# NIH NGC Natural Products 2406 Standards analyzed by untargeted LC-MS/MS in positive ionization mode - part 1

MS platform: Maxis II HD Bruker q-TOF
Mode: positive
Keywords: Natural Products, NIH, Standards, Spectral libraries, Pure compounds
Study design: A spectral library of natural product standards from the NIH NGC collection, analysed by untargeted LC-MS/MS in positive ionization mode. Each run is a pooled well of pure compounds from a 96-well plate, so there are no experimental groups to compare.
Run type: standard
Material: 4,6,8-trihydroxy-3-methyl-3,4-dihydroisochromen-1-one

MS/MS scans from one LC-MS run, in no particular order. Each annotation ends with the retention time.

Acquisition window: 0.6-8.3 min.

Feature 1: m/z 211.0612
strong (>30%): 165.056 [C9H9O3+ (CH2O2 lost)]
medium (5-30%): 79.054 [C6H7+] 89.040 [C7H5+] 91.053 [C7H7+] 94.040 119.048 [C8H7O+ (C2H4O4 lost)] 122.041 137.060 [C8H9O2+ (C2H2O3 lost)] 147.047 150.032 166.053 193.051 [C10H9O4+ (H2O lost)]
weak (<5%): 81.070 [C6H9+] 95.045 103.052 109.068 121.026 123.047 146.034 151.041 164.043 175.044
Feature 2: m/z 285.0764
strong (>30%): 242.059 270.051 285.078 [precursor]
medium (5-30%): 137.024 [C7H5O3+] 213.051 229.088 [C14H13O3+ (C2O2 lost)] 253.048 [C15H9O4+ (CH4O lost)] 269.049 271.058 [C15H11O5+ (CH2 lost)]
weak (<5%): 118.043 121.032 124.016 124.977 138.028 141.071 [C11H9+] 149.014 153.015 161.018 169.057 181.054 189.054 [C11H9O3+ (C5H4O2 lost)] 191.031 207.062 214.065 226.074 256.198 257.087 260.066
Feature 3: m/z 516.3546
strong (>30%): 103.040 [C4H7O3+] 135.080 [C9H11O+] 165.092 [C10H13O2+] 191.094 241.144 [C13H21O4+] 291.234 [C19H31O2+] 373.187 [C18H29O8+] 516.353 [precursor]
medium (5-30%): 71.075 91.057 93.068 [C7H9+] 111.129 118.076 121.067 131.072 133.063 [C9H9O+] 147.079 163.088 175.094 179.111 189.128 [C13H17O+] 221.117 [C13H17O3+] 235.117 [C10H19O6+] 247.206 [C17H27O+] 253.141 [C14H21O4+] 309.168 499.320 500.331
Feature 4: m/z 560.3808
strong (>30%): 103.040 [C4H7O3+] 121.065 [C8H9O+] 247.208 [C17H27O+] 417.212 [C20H33O9+] 560.379 [precursor]
medium (5-30%): 71.084 [C5H11+] 89.062 [C4H9O2+] 91.053 [C7H7+] 117.067 133.086 [C6H13O3+] 135.080 [C9H11O+] 147.064 [C6H11O4+] 147.124 163.104 165.090 [C10H13O2+] 165.156 175.102 191.104 235.115 [C10H19O6+] 247.178 248.217 285.166 [C22H21+] 291.241 292.235 294.109 335.260 [C21H35O3+] 418.218 543.362
Feature 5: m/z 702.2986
strong (>30%): 219.102 [C13H15O3+]
medium (5-30%): 129.069 [C10H9+] 174.068 189.098 202.096 209.063 220.104 221.106 428.137 [C15H26NO13+]
weak (<5%): 85.031 132.064 137.061 151.041 191.091 201.094 207.101 [C12H15O3+] 208.103 218.754 218.841 306.204 331.083 371.072 376.212 377.217 381.149 396.222 399.143

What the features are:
1 (211.0612): Ion C10H11O5+, likely [M+H]+ of C10H10O5; structure open. Likely class: Benzene and substituted derivatives. It comes off at 1.5 min.
2 (285.0764): Ion C16H13O5+, likely [M+H]+ of C16H12O5; structure open. Likely class: Flavonoids. It comes off at 2.6 min.
Candidates for C16H12O5 [M+H]+, with the chance of each: Prunetin, COc1cc(O)c2c(=O)c(-c3ccc(O)cc3)coc2c1, p=11%; biochanin A, COc1ccc(-c2coc3cc(O)cc(O)c3c2=O)cc1, p=8%; Acacetin, COc1ccc(-c2cc(=O)c3c(O)cc(O)cc3o2)cc1, p=4%; Genkwanin, COc1cc(O)c2c(=O)cc(-c3ccc(O)cc3)oc2c1, p=3%; not listed, p=74%
3 (516.3546): The ion is C27H50NO8+. It comes off at 4.1 min.
4 (560.3808): The ion is C29H54NO9+. It comes off at 4.1 min.
5 (702.2986): Ion C32H48NO16+, likely [M+NH4]+ of C32H44O16; structure open. Likely class: Lignan glycosides. It comes off at 2.0 min.
Candidates for C32H44O16 [M+NH4]+, with the chance of each: Clemastanin B, COc1cc(CC2COC(c3ccc(OC4OC(CO)C(O)C(O)C4O)c(OC)c3)C2CO)ccc1OC1OC(CO)C(O)C(O)C1O, p=30%; COc1cc(O)c2c(c1)CC(CO)C(COC1OC(CO)C(O)C(O)C1OC1OC(CO)C(O)C(O)C1O)C2c1ccc(O)c(OC)c1, p=13%; COc1cc(C2c3cc(O)c(OC)cc3CC(CO)C2COC2OC(CO)C(O)C(O)C2OC2OC(CO)C(O)C(O)C2O)ccc1O, p=8%; COc1cc2c(cc1O)C(c1cc(OC)c(O)c(OC)c1)C(COC1OC(CO)C(O)C(O)C1OC1OCC(O)(CO)C1O)C(CO)C2, p=5%; COc1cc(CC2COC(c3ccc(OC4OC(COC5OC(CO)C(O)C(O)C5O)C(O)C(O)C4O)c(OC)c3)C2CO)ccc1O, p=4%; not listed, p=40%
